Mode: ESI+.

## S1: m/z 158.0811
m/z 53.039, Int. 4;
m/z 84.045, Int. 29 C4H6NO+;
m/z 84.081, Int. 3;
m/z 97.008, Int. 6;
m/z 98.096, Int. 4;
m/z 106.992, Int. 14;
m/z 112.040, Int. 4;
m/z 112.076, Int. 98 C6H10NO+;
m/z 112.112, Int. 5;
m/z 125.002, Int. 16;
m/z 128.951, Int. 4;
m/z 130.065, Int. 15;
m/z 158.081, Int. 100 precursor
Interpretation: The ion is C7H12NO3+. Class: Carboxylic acids and derivatives. (p = 1.00). Retention time: 0.6 min.
Ranked candidates: 2-(ethylamino)pentanedioic acid, CCNC(CCC(=O)O)C(=O)O as [M+H-H2O]+, p=0.10; 1-ethyl-5-oxopyrrolidine-2-carboxylic acid, CCN1C(=O)CCC1C(=O)O as [M+H]+, p=0.06; other, p=0.84

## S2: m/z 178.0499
m/z 53.947, Int. 5;
m/z 58.066, Int. 15;
m/z 91.054, Int. 13 C7H7+;
m/z 108.045, Int. 12 C6H6NO+;
m/z 119.049, Int. 39 C8H7O+;
m/z 132.044, Int. 34 C8H6NO+;
m/z 132.080, Int. 14;
m/z 136.040, Int. 11 C7H6NO2+;
m/z 138.940, Int. 8;
m/z 153.041, Int. 7;
m/z 157.059, Int. 8;
m/z 160.039, Int. 88 C9H6NO2+;
m/z 178.050, Int. 100 precursor
Interpretation: The ion is C9H8NO3+. (p = 1.00). Retention time: 0.6 min.

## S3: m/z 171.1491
m/z 52.947, Int. 5;
m/z 72.045, Int. 38 C3H6NO+;
m/z 86.096, Int. 8 C5H12N+;
m/z 89.071, Int. 71 C3H9N2O+;
m/z 130.967, Int. 7;
m/z 148.977, Int. 15;
m/z 159.067, Int. 7;
m/z 160.995, Int. 6;
m/z 171.149, Int. 100 precursor
Interpretation: C9H19N2O+; most likely C9H18N2O as [M+H]+. No structure assigned. (p = 0.94). Retention time: 0.7 min.
Ranked candidates for C9H18N2O [M+H]+: 3-Cyclohexyl-1,1-dimethylurea, CN(C)C(=O)NC1CCCCC1, p=0.26; other, p=0.74

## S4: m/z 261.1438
m/z 84.024, Int. 4;
m/z 84.045, Int. 27 C4H6NO+;
m/z 86.097, Int. 100 C5H12N+;
m/z 98.079, Int. 4;
m/z 130.049, Int. 6 C5H8NO3+;
m/z 132.102, Int. 38 C6H14NO2+;
m/z 170.118, Int. 4 C9H16NO2+;
m/z 172.030, Int. 4;
m/z 198.111, Int. 6
Interpretation: [M+H]+, C11H20N2O5, CC(C)CC(N=C(O)CCC(N)C(=O)O)C(=O)O, gamma-Glutamylleucine [level 2] Regioisomers cannot be ruled out by MS2. Retention time: 0.9 min.

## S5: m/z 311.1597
m/z 84.081, Int. 24 C5H10N+;
m/z 85.065, Int. 2 C5H9O+;
m/z 86.096, Int. 2 C5H12N+;
m/z 126.091, Int. 3 C7H12NO+;
m/z 128.107, Int. 2 C7H14NO+;
m/z 130.086, Int. 14 C6H12NO2+;
m/z 140.070, Int. 19 C7H10NO2+;
m/z 269.149, Int. 4 C13H21N2O4+;
m/z 311.160, Int. 100 precursor
Interpretation: C15H23N2O5+; most likely C15H22N2O5 as [M+H]+. No structure assigned. Class: Carboxylic acids and derivatives. (p = 0.81). Retention time: 0.9 min.

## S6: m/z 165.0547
m/z 119.049, Int. 6 C8H7O+;
m/z 123.044, Int. 38 C7H7O2+;
m/z 137.060, Int. 100 C8H9O2+;
m/z 142.966, Int. 16;
m/z 165.055, Int. 88 precursor
Interpretation: The ion is C9H9O3+. (p = 0.97). Retention time: 1.1 min.

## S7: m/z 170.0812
m/z 55.935, Int. 7;
m/z 63.079, Int. 4;
m/z 82.065, Int. 7 C5H8N+;
m/z 100.076, Int. 30 C5H10NO+;
m/z 110.060, Int. 33 C6H8NO+;
m/z 111.044, Int. 29 C6H7O2+;
m/z 128.071, Int. 100 C6H10NO2+;
m/z 128.951, Int. 43;
m/z 146.961, Int. 31;
m/z 170.083, Int. 10 precursor
Interpretation: The ion is C8H12NO3+. (p = 0.96). Retention time: 2.0 min.

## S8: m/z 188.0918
m/z 60.045, Int. 10 C2H6NO+;
m/z 63.989, Int. 5;
m/z 83.049, Int. 9 C5H7O+;
m/z 84.044, Int. 6 C4H6NO+;
m/z 88.021, Int. 6;
m/z 91.909, Int. 6;
m/z 91.914, Int. 9;
m/z 100.076, Int. 11 C5H10NO+;
m/z 107.890, Int. 6;
m/z 110.060, Int. 15 C6H8NO+;
m/z 111.044, Int. 13 C6H7O2+;
m/z 128.070, Int. 100 C6H10NO2+;
m/z 132.079, Int. 6;
m/z 146.060, Int. 26;
m/z 146.081, Int. 14 C6H12NO3+;
m/z 170.060, Int. 15;
m/z 170.081, Int. 25 C8H12NO3+;
m/z 188.092, Int. 9 precursor
Interpretation: The ion is C8H14NO4+. (p = 1.00). Retention time: 2.0 min.

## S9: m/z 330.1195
m/z 132.044, Int. 100 C8H6NO+;
m/z 137.047, Int. 16 C7H7NO2+•;
m/z 216.114, Int. 4 C12H14N3O+;
m/z 244.108, Int. 37 C13H14N3O2+;
m/z 313.093, Int. 3;
m/z 330.120, Int. 57 precursor
Interpretation: Formula only (level 4): ion C15H16N5O4+; adduct uncertain. Retention time: 2.1 min.

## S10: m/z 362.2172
m/z 60.081, Int. 11 C3H10N+;
m/z 85.029, Int. 60 C4H5O2+;
m/z 95.085, Int. 46 C7H11+;
m/z 109.101, Int. 9 C8H13+;
m/z 137.096, Int. 30 C9H13O+;
m/z 139.075, Int. 9 C8H11O2+;
m/z 144.102, Int. 7 C7H14NO2+;
m/z 155.106, Int. 10 C9H15O2+;
m/z 165.091, Int. 60 C10H13O2+;
m/z 239.128, Int. 23;
m/z 293.721, Int. 6;
m/z 335.360, Int. 6;
m/z 362.217, Int. 100 precursor
Interpretation: [M+H]+ of CAR 10:1;O3, C17H31NO7. (p = 0.97). Retention time: 2.2 min.

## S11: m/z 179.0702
m/z 58.065, Int. 3;
m/z 59.020, Int. 1;
m/z 69.021, Int. 2;
m/z 91.054, Int. 2 C7H7+;
m/z 119.049, Int. 8 C8H7O+;
m/z 123.044, Int. 32 C7H7O2+;
m/z 137.059, Int. 2 C8H9O2+;
m/z 151.076, Int. 8 C9H11O2+;
m/z 161.060, Int. 12 C10H9O2+;
m/z 179.070, Int. 100 precursor
Interpretation: The ion is C10H11O3+. (p = 1.00). Retention time: 2.2 min.

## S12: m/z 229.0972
m/z 75.084, Int. 4;
m/z 162.172, Int. 4;
m/z 174.031, Int. 4;
m/z 183.092, Int. 99 C12H11N2+;
m/z 229.097, Int. 100 precursor
Interpretation: C13H13N2O2+; most likely C13H12N2O2 as [M+H]+. No structure assigned. (p = 0.90). Retention time: 2.3 min.

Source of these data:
Sample origin: Mus musculus
Acquired on: Q Exactive
Time: day -1
Strain: C57BL/6N
Material: feces
Social defeat: SHC
Treatment: vehicle (borate-buffered saline)
Method: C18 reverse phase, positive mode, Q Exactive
Setting: chronic disruption of rhythms
Latitude and longitude as deposited: 40.10 N, 107.25 W
Title: ONR Primary - Stool
Accession: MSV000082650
